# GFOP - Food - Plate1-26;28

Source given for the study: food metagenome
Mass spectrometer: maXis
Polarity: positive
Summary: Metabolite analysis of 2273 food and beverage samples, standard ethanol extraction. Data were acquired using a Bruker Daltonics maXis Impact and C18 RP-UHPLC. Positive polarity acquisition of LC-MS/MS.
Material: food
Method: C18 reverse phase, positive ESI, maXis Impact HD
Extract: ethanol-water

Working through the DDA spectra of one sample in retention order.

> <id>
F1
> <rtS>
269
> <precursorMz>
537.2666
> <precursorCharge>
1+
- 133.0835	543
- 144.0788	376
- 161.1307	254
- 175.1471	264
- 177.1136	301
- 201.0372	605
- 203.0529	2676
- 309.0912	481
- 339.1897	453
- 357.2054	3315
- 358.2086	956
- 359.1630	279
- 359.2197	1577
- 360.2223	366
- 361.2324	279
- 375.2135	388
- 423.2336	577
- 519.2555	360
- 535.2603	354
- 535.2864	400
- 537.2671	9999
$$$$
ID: Ion C26H42NaO10+, likely [M+Na]+ of C26H42O10; structure open. Estimated probability 0.92.
Assigned peaks: 519.2555 = C26H40NaO9+ (H2O lost); 375.2135 = C20H32NaO5+; 359.2197 = C20H32NaO4+; 357.2054 = C20H30NaO4+; 203.0529 = C6H12NaO6+; 201.0372 = C6H10NaO6+

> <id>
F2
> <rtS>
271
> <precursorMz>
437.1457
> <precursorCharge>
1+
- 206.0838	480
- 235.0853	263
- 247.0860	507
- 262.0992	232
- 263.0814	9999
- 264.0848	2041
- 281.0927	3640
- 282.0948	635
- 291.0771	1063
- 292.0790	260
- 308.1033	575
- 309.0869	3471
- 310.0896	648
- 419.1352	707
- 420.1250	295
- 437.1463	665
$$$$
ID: Ion C22H21N4O6+, likely [M+H]+ of C22H20N4O6; structure open. Estimated probability 0.98.
Possible structures for C22H20N4O6 [M+H]+ (probability): NC(=O)CCC(NC(=O)c1cc2c([nH]c3ccccc32)c(-c2ccc(CO)o2)n1)C(=O)O (in silico) 22%; something else 78%
Assigned peaks: 437.1463 = C22H21N4O6+ precursor; 419.1352 = C22H19N4O5+ (H2O lost); 309.0869 = C17H13N2O4+; 308.1033 = C17H14N3O3+; 291.0771 = C17H11N2O3+; 281.0927 = C16H13N2O3+; 263.0814 = C16H11N2O2+; 247.0860 = C16H11N2O+

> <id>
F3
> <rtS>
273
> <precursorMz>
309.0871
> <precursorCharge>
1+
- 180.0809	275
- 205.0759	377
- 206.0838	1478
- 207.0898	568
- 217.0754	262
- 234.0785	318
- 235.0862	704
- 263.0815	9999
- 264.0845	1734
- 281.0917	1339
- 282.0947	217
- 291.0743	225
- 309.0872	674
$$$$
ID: Ion formula C17H13N2O4+; adduct and structure open. Class: Harmala alkaloids. Estimated probability 1.00.
Assigned peaks: 309.0872 = C17H13N2O4+ precursor; 281.0917 = C16H13N2O3+ (CO lost); 263.0815 = C16H11N2O2+ (CH2O2 lost); 235.0862 = C15H11N2O+ (C2H2O3 lost); 206.0838 = C14H10N2+•

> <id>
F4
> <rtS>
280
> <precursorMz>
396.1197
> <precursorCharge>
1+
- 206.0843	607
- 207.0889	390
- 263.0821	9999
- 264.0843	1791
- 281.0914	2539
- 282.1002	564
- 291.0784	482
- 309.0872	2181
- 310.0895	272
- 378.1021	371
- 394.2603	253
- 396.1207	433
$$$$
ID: Ion C20H18N3O6+, likely [M+H]+ of C20H17N3O6; structure open. Estimated probability 0.92.
Possible structures for C20H17N3O6 [M+H]+ (probability): O=C(NC(CO)C(=O)O)c1cc2c([nH]c3ccccc32)c(-c2ccc(CO)o2)n1 (in silico) 20%; something else 80%
Assigned peaks: 396.1207 = C20H18N3O6+ precursor; 309.0872 = C17H13N2O4+ (C3H5NO2 lost); 281.0914 = C16H13N2O3+; 263.0821 = C16H11N2O2+

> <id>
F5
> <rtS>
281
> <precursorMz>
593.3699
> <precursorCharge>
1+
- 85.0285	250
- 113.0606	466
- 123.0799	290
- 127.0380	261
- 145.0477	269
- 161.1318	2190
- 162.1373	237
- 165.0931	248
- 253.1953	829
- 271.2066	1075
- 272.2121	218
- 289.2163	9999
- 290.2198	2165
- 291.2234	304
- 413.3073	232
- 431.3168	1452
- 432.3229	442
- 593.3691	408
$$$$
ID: Ion formula C33H53O9+; adduct and structure open. Estimated probability 0.98.
Assigned peaks: 593.3691 = C33H53O9+ precursor; 431.3168 = C27H43O4+; 289.2163 = C19H29O2+; 271.2066 = C19H27O+; 253.1953 = C19H25+; 161.1318 = C12H17+; 113.0606 = C6H9O2+

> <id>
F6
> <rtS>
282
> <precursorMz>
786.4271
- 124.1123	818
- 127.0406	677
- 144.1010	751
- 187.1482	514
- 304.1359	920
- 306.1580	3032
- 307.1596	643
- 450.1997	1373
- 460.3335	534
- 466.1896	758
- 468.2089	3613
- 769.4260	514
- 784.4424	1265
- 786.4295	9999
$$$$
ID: Unknown.

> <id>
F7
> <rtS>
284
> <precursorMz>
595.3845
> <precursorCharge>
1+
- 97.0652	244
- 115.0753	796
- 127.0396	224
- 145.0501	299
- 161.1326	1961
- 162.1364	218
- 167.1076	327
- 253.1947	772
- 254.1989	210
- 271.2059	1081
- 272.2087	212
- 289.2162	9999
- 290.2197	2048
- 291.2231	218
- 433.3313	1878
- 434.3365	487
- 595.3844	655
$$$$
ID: Ion C33H55O9+, likely [M+H]+ of C33H54O9; structure open. Estimated probability 0.94.
Assigned peaks: 595.3844 = C33H55O9+ precursor; 433.3313 = C27H45O4+; 289.2162 = C19H29O2+; 271.2059 = C19H27O+; 253.1947 = C19H25+; 161.1326 = C12H17+; 115.0753 = C6H11O2+

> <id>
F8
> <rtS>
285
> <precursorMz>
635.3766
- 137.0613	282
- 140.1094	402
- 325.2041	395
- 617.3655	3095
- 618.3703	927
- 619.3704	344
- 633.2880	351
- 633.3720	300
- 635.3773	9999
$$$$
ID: Unknown.

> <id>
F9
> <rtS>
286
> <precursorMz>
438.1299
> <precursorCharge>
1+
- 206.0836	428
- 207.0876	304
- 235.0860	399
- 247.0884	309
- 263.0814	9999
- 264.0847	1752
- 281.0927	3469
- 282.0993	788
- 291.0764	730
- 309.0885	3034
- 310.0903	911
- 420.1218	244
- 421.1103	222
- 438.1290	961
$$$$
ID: Ion C22H20N3O7+, likely [M+H]+ of C22H19N3O7; structure open. Estimated probability 0.95.
Possible structures for C22H19N3O7 [M+H]+ (probability): O=C(O)CCC(NC(=O)c1cc2c([nH]c3ccccc32)c(-c2ccc(CO)o2)n1)C(=O)O (in silico) 21%; something else 79%
Assigned peaks: 438.1290 = C22H20N3O7+ precursor; 309.0885 = C17H13N2O4+; 291.0764 = C17H11N2O3+; 281.0927 = C16H13N2O3+; 263.0814 = C16H11N2O2+

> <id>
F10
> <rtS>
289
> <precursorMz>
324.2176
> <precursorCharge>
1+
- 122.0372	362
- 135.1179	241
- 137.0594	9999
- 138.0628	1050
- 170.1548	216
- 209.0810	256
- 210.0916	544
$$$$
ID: Ion formula C18H30NO4+; adduct and structure open. Estimated probability 0.98.
Assigned peaks: 137.0594 = C8H9O2+

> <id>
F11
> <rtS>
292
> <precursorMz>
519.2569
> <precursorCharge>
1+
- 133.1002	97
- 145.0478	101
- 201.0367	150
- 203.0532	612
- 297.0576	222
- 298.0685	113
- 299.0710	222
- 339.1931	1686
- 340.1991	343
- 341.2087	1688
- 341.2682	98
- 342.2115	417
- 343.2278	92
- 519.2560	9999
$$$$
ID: Ion C26H40NaO9+, likely [M+Na]+ of C26H40O9; structure open. Estimated probability 0.92.
Assigned peaks: 519.2560 = C26H40NaO9+ precursor; 343.2278 = C22H31O3+; 341.2682 = C20H37O4+; 341.2087 = C20H30NaO3+; 339.1931 = C20H28NaO3+; 297.0576 = C11H14NaO8+; 203.0532 = C6H12NaO6+; 201.0367 = C6H10NaO6+; 145.0478 = C4H10NaO4+

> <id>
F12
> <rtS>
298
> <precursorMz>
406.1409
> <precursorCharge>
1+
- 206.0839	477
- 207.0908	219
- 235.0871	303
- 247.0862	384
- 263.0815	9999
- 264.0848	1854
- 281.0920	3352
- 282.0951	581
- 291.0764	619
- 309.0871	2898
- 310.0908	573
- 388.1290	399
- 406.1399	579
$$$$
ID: Ion C22H20N3O5+, likely [M+H]+ of C22H19N3O5; structure open. Estimated probability 0.98.
Possible structures for C22H19N3O5 [M+H]+ (probability): O=C(O)C1CCCN1C(=O)c1cc2c([nH]c3ccccc32)c(-c2ccc(CO)o2)n1 (in silico) 21%; something else 79%
Assigned peaks: 406.1399 = C22H20N3O5+ precursor; 309.0871 = C17H13N2O4+ (C5H7NO lost); 291.0764 = C17H11N2O3+; 281.0920 = C16H13N2O3+; 263.0815 = C16H11N2O2+

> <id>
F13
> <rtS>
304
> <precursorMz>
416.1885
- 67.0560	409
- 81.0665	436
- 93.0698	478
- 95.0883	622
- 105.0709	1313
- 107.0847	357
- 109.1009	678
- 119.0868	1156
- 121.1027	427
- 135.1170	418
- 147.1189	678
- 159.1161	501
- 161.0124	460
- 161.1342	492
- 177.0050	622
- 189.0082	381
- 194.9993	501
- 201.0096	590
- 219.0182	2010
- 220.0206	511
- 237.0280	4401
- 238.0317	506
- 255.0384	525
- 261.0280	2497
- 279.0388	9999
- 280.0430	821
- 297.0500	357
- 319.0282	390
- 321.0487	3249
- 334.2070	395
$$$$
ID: No confident match or formula.

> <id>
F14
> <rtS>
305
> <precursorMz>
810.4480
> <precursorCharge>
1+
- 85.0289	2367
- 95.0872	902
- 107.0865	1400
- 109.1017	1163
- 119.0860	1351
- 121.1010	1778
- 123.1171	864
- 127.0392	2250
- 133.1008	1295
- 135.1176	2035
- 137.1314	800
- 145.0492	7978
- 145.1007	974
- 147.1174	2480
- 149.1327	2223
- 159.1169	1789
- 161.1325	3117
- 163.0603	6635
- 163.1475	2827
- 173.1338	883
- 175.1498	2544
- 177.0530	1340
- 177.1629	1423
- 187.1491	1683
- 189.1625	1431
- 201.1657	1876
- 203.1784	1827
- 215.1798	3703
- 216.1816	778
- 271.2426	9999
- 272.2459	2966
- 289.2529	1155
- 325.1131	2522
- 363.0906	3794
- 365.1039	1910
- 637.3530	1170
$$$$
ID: Ion formula C38H68NO17+; adduct and structure open. Estimated probability 1.00.
Assigned peaks: 365.1039 = C21H17O6+; 363.0906 = C24H13NO3+•; 325.1131 = C12H21O10+; 289.2529 = C20H33O+; 271.2426 = C20H31+; 215.1798 = C16H23+; 187.1491 = C14H19+; 163.1475 = C12H19+; 163.0603 = C6H11O5+; 161.1325 = C12H17+; 159.1169 = C12H15+; 149.1327 = C11H17+; 147.1174 = C11H15+; 145.1007 = C11H13+; 145.0492 = C6H9O4+; 135.1176 = C10H15+; 133.1008 = C10H13+; 127.0392 = C6H7O3+; 123.1171 = C9H15+; 121.1010 = C9H13+; 119.0860 = C9H11+; 109.1017 = C8H13+; 107.0865 = C8H11+; 85.0289 = C4H5O2+

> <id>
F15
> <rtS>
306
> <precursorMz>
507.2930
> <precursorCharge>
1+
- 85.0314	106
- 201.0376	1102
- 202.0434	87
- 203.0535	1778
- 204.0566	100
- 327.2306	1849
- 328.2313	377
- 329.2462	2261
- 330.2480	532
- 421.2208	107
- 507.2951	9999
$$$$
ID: Ion C26H44NaO8+, likely [M+Na]+ of C26H44O8; structure open. Estimated probability 0.95.
Assigned peaks: 507.2951 = C26H44NaO8+ precursor; 421.2208 = C21H34NaO7+ (C5H10O lost); 329.2462 = C20H34NaO2+; 327.2306 = C20H32NaO2+; 203.0535 = C6H12NaO6+; 201.0376 = C6H10NaO6+

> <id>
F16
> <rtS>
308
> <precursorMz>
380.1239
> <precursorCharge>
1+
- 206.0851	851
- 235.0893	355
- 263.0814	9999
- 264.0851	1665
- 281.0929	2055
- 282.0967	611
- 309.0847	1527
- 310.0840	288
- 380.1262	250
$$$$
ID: Ion C20H18N3O5+, likely [M+H]+ of C20H17N3O5; structure open. Estimated probability 0.96.
Possible structures for C20H17N3O5 [M+H]+ (probability): CC(NC(=O)c1cc2c([nH]c3ccccc32)c(-c2ccc(CO)o2)n1)C(=O)O (in silico) 20%; something else 80%
Assigned peaks: 380.1262 = C20H18N3O5+ precursor; 281.0929 = C16H13N2O3+ (C4H5NO2 lost); 263.0814 = C16H11N2O2+

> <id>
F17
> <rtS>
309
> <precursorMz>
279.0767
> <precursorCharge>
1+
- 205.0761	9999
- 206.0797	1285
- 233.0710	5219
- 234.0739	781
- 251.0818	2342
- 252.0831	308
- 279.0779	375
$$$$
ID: Ion C16H11N2O3+, likely [M+H]+ of C16H10N2O3; structure open. Estimated probability 0.99.
Possible structures for C16H10N2O3 [M+H]+ (probability): 1-(furan-3-yl)-9H-pyrido[3,4-b]indole-3-carboxylic acid, O=C(O)c1cc2c([nH]c3ccccc32)c(-c2ccoc2)n1 17%; Dehydroxymethylflazine, O=C(O)c1cc2c([nH]c3ccccc32)c(-c2ccco2)n1 15%; something else 68%
Assigned peaks: 279.0779 = C16H11N2O3+ precursor; 251.0818 = C15H11N2O2+ (CO lost); 233.0710 = C15H9N2O+ (CH2O2 lost); 205.0761 = C14H9N2+ (C2H2O3 lost)

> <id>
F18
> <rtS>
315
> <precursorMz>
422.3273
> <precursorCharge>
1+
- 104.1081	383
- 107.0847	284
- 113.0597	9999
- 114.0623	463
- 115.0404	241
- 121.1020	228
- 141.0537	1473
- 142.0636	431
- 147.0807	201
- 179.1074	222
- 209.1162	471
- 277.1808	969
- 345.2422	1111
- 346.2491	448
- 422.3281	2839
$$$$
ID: Ion formula C25H44NO4+; adduct and structure open. Estimated probability 0.99.
Assigned peaks: 422.3281 = C25H44NO4+ precursor; 345.2422 = C22H33O3+ (C3H11NO lost); 277.1808 = C17H25O3+; 113.0597 = C6H9O2+
